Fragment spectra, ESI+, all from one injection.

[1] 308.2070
97.1013 0.08 = C7H13+
99.0441 0.06 = C5H7O2+
101.0598 0.03
103.0755 0.11 = C5H11O2+
107.0857 0.05 = C8H11+
109.1011 0.03
125.0962 0.10 = C8H13O+
151.0759 0.05 = C9H11O2+
152.0791 0.03
179.1068 0.05 = C11H15O2+
189.1121 0.04 = C9H17O4+
197.1172 0.16 = C11H17O3+
199.1328 0.11 = C11H19O3+
215.1281 1.00 = C11H19O4+ loss of C3H11NO2
229.1436 0.07 = C12H21O4+ loss of C2H9NO2
273.1705 0.28 = C14H25O5+ loss of H2O + NH3
276.1574 0.77
291.1855 0.05
Assignment: Likely formula C14H26O6 ([M+NH4]+, ion C14H30NO6+). Class: Hydroxy acids and derivatives. (p = 0.95). Observed at 7.2 min.
Structure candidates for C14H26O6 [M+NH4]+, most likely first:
  13% COCCOCCOC(=O)CCCCCCCC(=O)O (in silico)
  87% none of these

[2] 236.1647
95.0855 0.10 = C7H11+
96.0808 0.36 = C6H10N+
98.0965 0.05 = C6H12N+
114.0915 0.12 = C6H12NO+
123.0805 0.25 = C8H11O+
145.0651 0.08
156.1387 0.07 = C9H18NO+ loss of C5H4O
159.0806 0.21 = C11H11O+ loss of C3H11NO
174.1491 0.15
178.1307 0.06
186.1042 0.08 = C13H14O+•
191.1262 0.07
201.0904 0.05
201.1274 0.54 = C14H17O+ loss of H2O + NH3
218.1572 0.05
218.1910 0.16
219.1376 0.05 = C14H19O2+ loss of NH3
236.1644 1.00 = precursor
Assignment: Composition C14H22NO2+; not identified further. (p = 0.99). Observed at 7.2 min.

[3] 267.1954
107.0855 0.05 = C8H11+
121.1011 0.05 = C9H13+
133.1011 0.11 = C10H13+
143.0855 0.06 = C11H11+
147.1168 0.10 = C11H15+
149.0961 0.06 = C10H13O+
157.1012 0.14
161.1325 0.08 = C12H17+
171.1168 0.15 = C13H15+ loss of C3H12O3
173.1325 0.10 = C13H17+ loss of C3H10O3
175.1117 0.15
189.1274 0.06 = C13H17O+ loss of C3H10O2
189.1637 0.09
203.1794 0.06 = C15H23+ loss of CH2O2 + H2O
213.1637 1.00 = C16H21+ loss of 3 H2O
231.1743 0.36 = C16H23O+ loss of 2 H2O
249.1849 0.69 = C16H25O2+ loss of H2O
267.1957 0.93 = precursor
Assignment: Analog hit: aphidicolin | CC1(CO)C(O)CCC2(C)C1CCC1CC3CC12CCC3(O)CO | [M+H-H2O]+ | delta -54.0470 | -C4H6. (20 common, 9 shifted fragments) That gives C16H27O3+. The formula is firmer than the structure. Observed at 7.5 min.

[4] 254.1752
79.0544 0.03
95.0856 0.18 = C7H11+
96.0808 0.60 = C6H10N+
98.0964 0.05 = C6H12N+
105.0699 0.02
114.0914 0.21 = C6H12NO+
123.0805 0.52 = C8H11O+
126.0914 0.05 = C7H12NO+
177.0911 0.03
208.1694 0.02
218.1538 0.03
219.1381 0.04
236.1646 1.00 = C14H22NO2+ loss of H2O
254.1740 0.10 = precursor
Assignment: Composition C14H24NO3+; not identified further. (p = 1.00). Observed at 7.2 min.

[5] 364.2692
79.0545 0.03
81.0701 0.04
85.0649 0.74 = C5H9O+
95.0855 0.05 = C7H11+
97.1012 0.03
107.0855 0.14 = C8H11+
109.0648 0.10 = C7H9O+
121.1012 0.11 = C9H13+
123.0804 0.05 = C8H11O+
125.0962 0.08 = C8H13O+
131.0856 0.06 = C10H11+
139.1117 0.07 = C9H15O+
149.0962 0.17 = C10H13O+
163.1329 0.04 = C8H19O3+
167.1068 1.00 = C10H15O2+
185.1173 0.22 = C10H17O3+
253.1435 0.08
Assignment: Likely formula C18H34O6 ([M+NH4]+, ion C18H38NO6+). (p = 0.99). Observed at 7.5 min.

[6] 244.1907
81.0699 0.11 = C6H9+
83.0855 0.08 = C6H11+
93.0698 0.04 = C7H9+
95.0854 0.09 = C7H11+
97.0647 0.03
97.1011 0.06 = C7H13+
107.0854 0.08 = C8H11+
111.0803 0.03
121.1010 0.07 = C9H13+
124.1119 0.03
138.1275 0.03
163.1480 0.19 = C12H19+ loss of CH7NO3
173.1324 0.06 = C13H17+ loss of H9NO3
180.1745 0.38 = C12H22N+ loss of CH2O2 + H2O
181.1584 0.07 = C12H21O+ loss of CH5NO2
198.1850 0.06 = C12H24NO+ loss of CH2O2
208.1694 0.19 = C13H22NO+ loss of 2 H2O
226.1799 1.00 = C13H24NO2+ loss of H2O
Assignment: Likely formula C13H25NO3 ([M+H]+, ion C13H26NO3+). Class: Fatty Acyls. (p = 0.99). Observed at 7.4 min.
Structure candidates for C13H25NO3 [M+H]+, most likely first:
  21% 13-amino-13-oxotridecanoic acid, NC(=O)CCCCCCCCCCCC(=O)O (in silico)
  79% none of these

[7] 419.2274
83.0492 0.06 = C5H7O+
101.0598 0.33 = C5H9O2+
111.0441 0.53 = C6H7O2+
129.0546 0.69 = C6H9O3+
147.0652 0.60 = C6H11O4+
183.1016 0.20 = C10H15O3+
201.1122 1.00 = C10H17O4+
311.1496 0.02
329.1594 0.04 = C16H25O7+ loss of C4H10O2
Assignment: [M+H]+ of C20H34O9. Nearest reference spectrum (AA-BD)2 linear, C(CCC(=O)OCCCCOC(=O)CCCCC(=O)OCCCCO)CC(=O)O; the fit is partial, so an isomer is as likely. Observed at 7.5 min.

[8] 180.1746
79.0542 0.04 = C6H7+
81.0700 0.10 = C6H9+ loss of C6H13N
83.0857 0.04 = C6H11+ loss of C6H11N
93.0699 0.07 = C7H9+ loss of C5H13N
95.0854 0.10 = C7H11+ loss of C5H11N
96.0808 0.04 = C6H10N+ loss of C6H12
97.1009 0.06 = C7H13+ loss of C5H9N
100.1121 0.03 = C6H14N+ loss of C6H8
107.0853 0.07 = C8H11+ loss of C4H11N
120.0890 0.05
121.1011 0.07 = C9H13+ loss of C3H9N
124.1125 0.04 = C8H14N+ loss of C4H8
134.0961 0.05
138.0907 0.03
162.0916 0.06
162.1362 0.08
163.1478 0.04 = C12H19+ loss of NH3
180.1747 1.00 = precursor
Assignment: Composition C12H22N+; not identified further. May be an in-source fragment. (p = 0.99). Observed at 7.5 min.

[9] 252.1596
91.0554 0.02
99.0450 0.02
100.0766 0.02
121.0650 0.04 = C8H9O+
149.0599 1.00 = C9H9O2+
158.1051 0.02
159.0806 0.03
179.0703 0.23 = C10H11O3+ loss of C4H11N
208.0747 0.02
220.1335 0.95 = C13H18NO2+ loss of CH4O
234.1535 0.05
235.1339 0.03
Assignment: Likely formula C14H21NO3 ([M+H]+, ion C14H22NO3+). (p = 0.99). Observed at 7.4 min.
Structure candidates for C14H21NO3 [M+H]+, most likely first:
  14% CCN(CC)C(=O)c1cccc(C(OC)OC)c1 (in silico)
  4% N,N-diethyl-4-methoxy-3-(methoxymethyl)benzamide, CCN(CC)C(=O)c1ccc(OC)c(COC)c1
  82% none of these

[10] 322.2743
86.0966 0.03 = C5H12N+
100.1121 0.08 = C6H14N+
101.0597 0.03 = C5H9O2+
125.0599 0.05 = C7H9O2+
130.1591 0.30 = C8H20N+
133.1015 0.04 = C10H13+
137.0598 0.19 = C8H9O2+
142.1590 0.12 = C9H20N+
175.1115 0.05 = C12H15O+
179.1064 0.03 = C11H15O2+
193.1224 0.11 = C12H17O2+
259.1327 0.02
264.1962 0.08 = C16H26NO2+ loss of C4H10
266.2116 0.06 = C16H28NO2+ loss of C4H8
305.1384 0.05
305.1750 0.05
307.2517 0.05 = C19H33NO2+•
322.2743 1.00 = precursor
Assignment: Composition C20H36NO2+; not identified further. (p = 1.00). Observed at 7.4 min.

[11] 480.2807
83.0492 0.03
101.0598 0.08 = C5H9O2+
111.0442 0.15 = C6H7O2+
129.0546 0.12 = C6H9O3+
147.0654 0.06 = C6H11O4+
155.0705 0.35 = C8H11O3+
173.0811 1.00 = C8H13O4+
183.1016 0.03
201.1118 0.05 = C10H17O4+
245.1387 0.70 = C12H21O5+
373.1862 0.18
Assignment: Likely formula C22H38O10 ([M+NH4]+, ion C22H42NO10+). (p = 0.99). Observed at 7.3 min.

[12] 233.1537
95.0491 0.24 = C6H7O+
105.0700 0.25 = C8H9+
107.0856 0.26 = C8H11+
109.1012 0.19 = C8H13+
119.0856 0.23 = C9H11+
123.1169 0.33 = C9H15+
131.0857 0.35 = C10H11+
133.1013 0.45 = C10H13+
135.0805 0.18 = C9H11O+ loss of C6H10O
145.1014 0.33 = C11H13+ loss of C4H8O2
147.1171 0.30 = C11H15+ loss of C4H6O2
157.1014 0.44 = C12H13+ loss of C3H8O2
173.0963 0.25 = C12H13O+ loss of C3H8O
173.1328 0.63 = C13H17+ loss of C2H4O2
175.1119 0.77 = C12H15O+ loss of C3H6O
191.1432 0.46 = C13H19O+ loss of C2H2O
215.1433 0.42 = C15H19O+ loss of H2O
233.1536 1.00 = precursor
Assignment: Composition C15H21O2+; not identified further. (p = 1.00). Observed at 7.2 min.

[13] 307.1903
95.0856 0.05 = C7H11+
105.0699 0.04
109.0648 0.08 = C7H9O+
119.0856 0.04 = C9H11+
123.0804 0.14 = C8H11O+
127.0752 0.04
145.1013 0.04
149.0964 0.04
151.0755 1.00 = C9H11O2+
165.0910 0.04 = C10H13O2+
189.1276 0.26 = C13H17O+
207.1381 0.42 = C13H19O2+
213.1277 0.04 = C15H17O+ loss of C3H10O3
231.1380 0.05 = C15H19O2+ loss of C3H8O2
249.1486 0.07 = C15H21O3+ loss of C3H6O
271.1701 0.04 = C18H23O2+ loss of 2 H2O
289.1801 0.09 = C18H25O3+ loss of H2O
307.1904 0.25 = precursor
Assignment: Composition C18H27O4+; not identified further. (p = 1.00). Observed at 7.3 min.

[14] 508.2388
83.0492 0.02
101.0598 0.03
111.0441 0.06 = C6H7O2+
129.0546 0.03
155.0704 0.21 = C8H11O3+
173.0810 1.00 = C8H13O4+
217.1072 0.08 = C10H17O5+
345.1547 0.30 = C16H25O8+
473.2036 0.03
Assignment: Likely formula C22H34O12 ([M+NH4]+, ion C22H38NO12+). Class: Carboxylic acids and derivatives. (p = 0.89). Observed at 7.4 min.
Structure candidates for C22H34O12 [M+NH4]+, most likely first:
  19% O=C(O)CCCCC(=O)OCCOC(=O)CCCCC(=O)OCCOC(=O)CCCCC(=O)O (in silico)
  3% bis[2-[2-(4-oxobutanoyloxy)ethoxy]ethyl] hexanedioate, O=CCCC(=O)OCCOCCOC(=O)CCCCC(=O)OCCOCCOC(=O)CCC=O
  78% none of these

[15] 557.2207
83.0493 0.01 = C5H7O+
89.0599 0.02 = C4H9O2+
99.0440 0.01 = C5H7O2+
111.0440 0.01 = C6H7O2+
133.0857 0.01 = C6H13O3+
155.0704 0.08 = C8H11O3+
169.0478 0.05 = C6H10NaO4+
173.0810 0.05 = C8H13O4+
195.0627 0.03 = C8H12NaO4+
199.0959 0.02 = C10H15O4+
213.0739 0.09 = C8H14NaO5+
217.1072 0.06 = C10H17O5+
239.0892 0.03 = C10H16NaO5+
341.1212 0.14 = C14H22NaO8+
367.1372 0.08 = C16H24NaO8+
385.1471 0.19 = C16H26NaO9+
411.1626 0.08 = C18H28NaO9+
557.2207 1.00 = precursor
Assignment: Likely formula C24H38O13 ([M+Na]+, ion C24H38NaO13+). (p = 0.99). Observed at 7.4 min.
Structure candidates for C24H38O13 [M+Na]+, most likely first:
  17% O=C(O)CCCCC(=O)OCCOC(=O)CCCCC(=O)OCCOC(=O)CCCCC(=O)OCCO (in silico)
  83% none of these

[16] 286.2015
99.0441 0.29 = C5H7O2+
101.0598 0.36 = C5H9O2+
105.0701 0.14 = C8H9+
107.0856 0.39 = C8H11+
109.1013 0.54 = C8H13+
123.0805 0.18 = C8H11O+
123.1169 0.28 = C9H15+
127.1119 0.16 = C8H15O+
129.0547 0.23 = C6H9O3+
133.1014 0.14 = C10H13+
173.1325 0.22 = C13H17+
197.1326 0.40 = C15H17+ loss of H11NO4
215.1433 0.35 = C15H19O+ loss of H9NO3
233.1538 0.84 = C15H21O2+ loss of 2 H2O + NH3
236.1646 0.40 = C14H22NO2+ loss of CH6O2
251.1644 1.00 = C15H23O3+ loss of H2O + NH3
254.1754 0.15 = C14H24NO3+ loss of CH4O
269.1750 0.82 = C15H25O4+ loss of NH3
Assignment: Composition C15H28NO4+; not identified further. (p = 1.00). Observed at 7.2 min.

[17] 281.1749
95.0493 0.08 = C6H7O+
99.0805 0.14 = C6H11O+
101.0599 0.07 = C5H9O2+
111.0805 0.22 = C7H11O+
123.0805 1.00 = C8H11O+
133.1013 0.08 = C10H13+
135.0805 0.07 = C9H11O+
151.0755 0.18 = C9H11O2+
153.0910 0.07 = C9H13O2+
175.1486 0.07 = C13H19+
203.1432 0.16 = C14H19O+ loss of C2H6O3
217.1588 0.11 = C15H21O+ loss of CH2O2 + H2O
221.1538 0.08 = C14H21O2+ loss of C2H4O2
227.1435 0.08 = C16H19O+ loss of 3 H2O
235.1694 0.22 = C15H23O2+ loss of CH2O2
245.1541 0.12 = C16H21O2+ loss of 2 H2O
263.1647 0.20 = C16H23O3+ loss of H2O
281.1753 0.49 = precursor
Assignment: Composition C16H25O4+; not identified further. (p = 1.00). Observed at 7.2 min.

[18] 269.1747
99.0441 1.00 = C5H7O2+
105.0700 0.07 = C8H9+
107.0856 0.14 = C8H11+
109.1013 0.18 = C8H13+
123.1169 0.10 = C9H15+
131.0857 0.09 = C10H11+
133.1013 0.16 = C10H13+
147.1169 0.07 = C11H15+
151.1119 0.06 = C10H15O+
157.1013 0.06 = C12H13+
173.1326 0.21 = C13H17+ loss of C2H8O4
175.1120 0.11 = C12H15O+ loss of C3H10O3
191.1431 0.22 = C13H19O+ loss of C2H6O3
197.1326 0.06 = C15H17+ loss of H8O4
215.1433 0.10 = C15H19O+ loss of 3 H2O
219.1384 0.06 = C14H19O2+ loss of CH6O2
233.1538 0.31 = C15H21O2+ loss of 2 H2O
251.1645 0.18 = C15H23O3+ loss of H2O
Assignment: Composition C15H25O4+; not identified further. (p = 1.00). Observed at 7.3 min.

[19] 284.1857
93.0699 0.21 = C7H9+
95.0493 0.22 = C6H7O+
99.0442 0.26 = C5H7O2+
107.0855 0.22 = C8H11+
112.0758 1.00
113.0597 0.63 = C6H9O2+
121.1013 0.36 = C9H13+
130.0865 0.70
139.0757 0.36 = C8H11O2+
163.0754 0.52
189.1271 0.27 = C13H17O+ loss of C2H9NO3
191.1070 0.21 = C12H15O2+ loss of C3H11NO2
203.1433 0.29 = C14H19O+ loss of CH7NO3
207.1385 0.28 = C13H19O2+ loss of C2H7NO2
221.1534 0.37 = C14H21O2+ loss of CH5NO2
231.1385 0.40 = C15H19O2+ loss of 2 H2O + NH3
249.1487 0.79 = C15H21O3+ loss of H2O + NH3
267.1596 0.55 = C15H23O4+ loss of NH3
Assignment: Composition C15H26NO4+; not identified further. (p = 1.00). Observed at 7.3 min.

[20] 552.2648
83.0493 0.04
101.0598 0.03
111.0441 0.10 = C6H7O2+
129.0547 0.03
155.0703 0.46 = C8H11O3+
173.0810 1.00 = C8H13O4+
199.0967 0.03
217.1072 0.44 = C10H17O5+
345.1546 0.34 = C16H25O8+
389.1810 0.09 = C18H29O9+
517.2283 0.11 = C24H37O12+ loss of H2O + NH3
Assignment: Likely formula C24H38O13 ([M+NH4]+, ion C24H42NO13+). Class: Carboxylic acids and derivatives. (p = 0.98). Observed at 7.4 min.
Structure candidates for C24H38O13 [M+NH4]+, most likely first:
  8% O=C(O)CCCCC(=O)OCCOC(=O)CCCCC(=O)OCCOC(=O)CCCCC(=O)OCCO (in silico)
  3% O=C(O)CCCCC(=O)OCCOCCOC(=O)CCCCC(=O)OCCOC(=O)CCCCC(=O)O (in silico)
  89% none of these

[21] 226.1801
79.0544 0.07 = C6H7+
81.0700 0.30 = C6H9+
83.0856 0.25 = C6H11+
93.0699 0.14 = C7H9+
95.0855 0.25 = C7H11+
97.0648 0.08 = C6H9O+
97.1012 0.17 = C7H13+
107.0855 0.22 = C8H11+
111.0805 0.08 = C7H11O+
121.1012 0.20 = C9H13+
124.1121 0.09 = C8H14N+
163.1481 0.40 = C12H19+ loss of CH5NO2
173.1325 0.11 = C13H17+ loss of 2 H2O + NH3
180.1747 0.88 = C12H22N+ loss of CH2O2
181.1586 0.13 = C12H21O+ loss of CH3NO
198.1852 0.10
208.1696 0.20 = C13H22NO+ loss of H2O
226.1801 1.00 = precursor
Assignment: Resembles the [M+H-H2O]+ spectrum of Brassylic acid (O=C(O)CCCCCCCCCCCC(=O)O, m/z 227.1642); the precursor differs by +HN -O. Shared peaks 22, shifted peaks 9. That gives C13H24NO2+. Most simply O replaced by NH (such as acid to amide), position undetermined. Treat the relationship as a lead only. Observed at 7.4 min.

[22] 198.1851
81.0701 0.32 = C6H9+
83.0857 0.69 = C6H11+
86.0601 0.13 = C4H8NO+
93.0699 0.18 = C7H9+
95.0855 0.29 = C7H11+
97.0649 0.26 = C6H9O+
97.1013 0.56 = C7H13+
100.0758 0.22 = C5H10NO+ loss of C7H14
107.0856 0.37 = C8H11+ loss of C4H13NO
109.1011 0.15 = C8H13+ loss of C4H11NO
111.0805 0.21 = C7H11O+ loss of C5H13N
114.0914 0.23 = C6H12NO+ loss of C6H12
121.1012 0.23 = C9H13+ loss of C3H11NO
125.0962 0.14 = C8H13O+ loss of C4H11N
135.1169 0.13 = C10H15+ loss of C2H9NO
163.1483 0.97 = C12H19+ loss of H2O + NH3
181.1588 0.58 = C12H21O+ loss of NH3
198.1854 1.00 = precursor
Assignment: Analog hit: 3-hydroxylauric acid | CCCCCCCCCC(O)CC(=O)O | [M+H-H2O]+ | delta -0.9840 | +HN -O. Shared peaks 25, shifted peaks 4. Ion formula C12H24NO+. Suggests O replaced by NH (such as acid to amide). Observed at 7.5 min.

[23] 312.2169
81.0701 0.03
93.0700 0.04
95.0856 0.18 = C7H11+
97.1013 0.08 = C7H13+
109.1013 0.11 = C8H13+
123.0805 0.03
135.0804 0.03
140.1071 1.00 = C8H14NO+
154.1227 0.29 = C9H16NO+
158.1177 0.56 = C8H16NO2+
172.1333 0.15 = C9H18NO2+
Assignment: Composition C17H30NO4+; not identified further. (p = 1.00). Observed at 7.3 min.

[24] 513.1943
111.0441 0.01
155.0705 0.03 = C8H11O3+
169.0473 0.08 = C6H10NaO4+
173.0810 0.08 = C8H13O4+
195.0630 0.05 = C8H12NaO4+
217.1074 0.01
341.1210 0.37 = C14H22NaO8+
345.1560 0.01
367.1368 0.12 = C16H24NaO8+
367.1831 0.01
513.1942 1.00 = precursor
Assignment: Likely formula C22H34O12 ([M+Na]+, ion C22H34NaO12+). Class: Carboxylic acids and derivatives. (p = 1.00). Observed at 7.4 min.
Structure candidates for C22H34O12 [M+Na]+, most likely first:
  17% O=C(O)CCCCC(=O)OCCOC(=O)CCCCC(=O)OCCOC(=O)CCCCC(=O)O (in silico)
  83% none of these

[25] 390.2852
85.0648 0.20 = C5H9O+
95.0859 0.21 = C7H11+
97.0651 0.18 = C6H9O+
107.0857 0.14 = C8H11+
121.1012 0.15 = C9H13+
137.0963 0.16 = C9H13O+
139.1119 0.67 = C9H15O+
140.1071 0.39
141.1104 0.17
154.1229 0.16 = C9H16NO+
155.1069 1.00 = C9H15O2+
158.1175 0.33 = C8H16NO2+
159.1208 0.18
167.1066 0.21 = C10H15O2+
172.1334 0.15 = C9H18NO2+
190.1231 0.14 = C12H16NO+
313.2209 0.32
373.1649 0.17
Assignment: Composition C20H40NO6+; not identified further. (p = 0.96). Observed at 7.2 min.

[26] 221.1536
93.0699 0.11 = C7H9+
95.0492 1.00 = C6H7O+
105.0335 0.16 = C7H5O+
105.0699 0.13 = C8H9+
109.1012 0.10 = C8H13+
119.0855 0.19 = C9H11+
121.1012 0.18 = C9H13+
133.1012 0.16 = C10H13+ loss of C4H8O2
143.0855 0.09 = C11H11+ loss of C3H10O2
145.1012 0.13 = C11H13+ loss of C3H8O2
147.0805 0.14 = C10H11O+ loss of C4H10O
159.1170 0.10 = C12H15+ loss of C2H6O2
161.0962 0.15 = C11H13O+ loss of C3H8O
161.1325 0.16 = C12H17+ loss of C2H4O2
163.1117 0.12 = C11H15O+ loss of C3H6O
185.1325 0.10 = C14H17+ loss of 2 H2O
203.1431 0.54 = C14H19O+ loss of H2O
221.1537 0.99 = precursor
Assignment: Composition C14H21O2+; not identified further. (p = 1.00). Observed at 7.5 min.

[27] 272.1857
83.0494 0.05 = C5H7O+
107.0856 0.08 = C8H11+
109.0649 0.08 = C7H9O+
109.1013 0.07 = C8H13+
111.0805 0.06 = C7H11O+
121.1012 0.04 = C9H13+
125.0963 0.29 = C8H13O+
149.1325 0.04 = C11H17+
151.1119 0.35 = C10H15O+
153.0912 0.74 = C9H13O2+
167.1070 0.05 = C10H15O2+
167.1433 0.06 = C11H19O+
181.0862 0.05
191.1432 0.20 = C13H19O+ loss of CH7NO3
195.1383 0.22 = C12H19O2+ loss of C2H7NO2
209.1538 0.80 = C13H21O2+ loss of CH5NO2
219.1382 0.19 = C14H19O2+ loss of 2 H2O + NH3
237.1487 1.00 = C14H21O3+ loss of H2O + NH3
Assignment: Composition C14H26NO4+; not identified further. (p = 1.00). Observed at 7.4 min.

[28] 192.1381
91.0542 0.03
100.0757 0.16 = C5H10NO+ (*C(=O)N(CC)CC)
109.0648 0.02
119.0492 0.81 = C8H7O+ (*C(=O)c1cccc(C)c1)
192.1383 1.00 = precursor
Assignment: C12H17NO, seen as [M+H]+; assigned to DEET, CCN(CC)C(=O)c1cccc(C)c1. Class: Benzene and substituted derivatives. (p = 0.94). Observed at 7.5 min.
Structure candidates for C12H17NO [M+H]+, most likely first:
  94% DEET, CCN(CC)C(=O)c1cccc(C)c1
  6% none of these

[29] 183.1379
79.0544 0.03
81.0701 0.20 = C6H9+
85.0649 0.03
91.0543 0.16 = C7H7+ loss of C4H12O2
93.0699 1.00 = C7H9+ loss of C4H10O2
95.0491 0.07 = C6H7O+ loss of C5H12O
95.0855 0.16 = C7H11+ loss of C4H8O2
105.0700 0.17 = C8H9+ loss of C3H10O2
107.0855 0.92 = C8H11+ loss of C3H8O2
109.0648 0.04 = C7H9O+ loss of C4H10O
109.1012 0.21 = C8H13+ loss of C3H6O2
123.0806 0.03
123.1168 0.41 = C9H15+ loss of C2H4O2
125.0961 0.59 = C8H13O+ loss of C3H6O
133.1012 0.37 = C10H13+ loss of CH6O2
151.1118 0.24 = C10H15O+ loss of CH4O
165.1275 0.05 = C11H17O+ loss of H2O
183.1380 0.09 = precursor
Assignment: Composition C11H19O2+; not identified further. (p = 1.00). Observed at 7.5 min.

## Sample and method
Source given for the study: environmental samples
Mass spectrometer: Q Exactive
Study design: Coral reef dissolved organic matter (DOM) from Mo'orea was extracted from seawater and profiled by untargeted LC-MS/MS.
Material: seawater DOM (PPL extract)
Setting: coral reef, Mo'orea
Method: Q Exactive LC-MS/MS, PPL extract
Project: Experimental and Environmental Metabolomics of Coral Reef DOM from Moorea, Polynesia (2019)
